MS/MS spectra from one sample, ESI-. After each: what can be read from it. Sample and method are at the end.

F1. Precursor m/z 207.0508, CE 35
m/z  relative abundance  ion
143.0596  11
161.0457  1000  C6H9O5- (CH2O2 lost)
163.0113  193
189.0408  14
Best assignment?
Ion formula C7H11O7-; adduct and structure open. Retention 6.3 min.

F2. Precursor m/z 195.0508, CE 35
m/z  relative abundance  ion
74.9684  69
84.9599  18
86.9033  24
98.9911  67
110.9543  130
128.9835  1000  C4HO5- (C2H10O2 lost)
140.9819  60
147.0178  16
158.9185  938
177.0406  565  C6H9O6- (H2O lost)
What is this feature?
Ion formula C6H11O7-; adduct and structure open. Retention 12.2 min.
Candidates for C6H12O7 [M-H]-, with the chance of each: Gluconic acid, O=C(O)C(O)C(O)C(O)C(O)CO: 20%; none of these: 80%

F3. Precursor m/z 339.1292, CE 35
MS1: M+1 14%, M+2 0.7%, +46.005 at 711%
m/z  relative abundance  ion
100.9026  21
112.9950  18
158.9413  18
161.0392  67
207.1023  1000  C12H15O3-
233.0895  21
293.1947  14
Which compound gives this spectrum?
Formula only (level 4): ion C13H23O10-; adduct uncertain. Retention 22.4 min.

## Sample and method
Listed for the study as a whole: Petroselinum crispum, blank sample
MS platform: LTQ-FT (Thermo Fisher Scientific)
Sample: cultivar: Paramount; organism: Petroselinum crispum; treatment: cultivation shelf grown, 15N labeled; tissue: root
Title: LC-MS analysis of parsley
Repository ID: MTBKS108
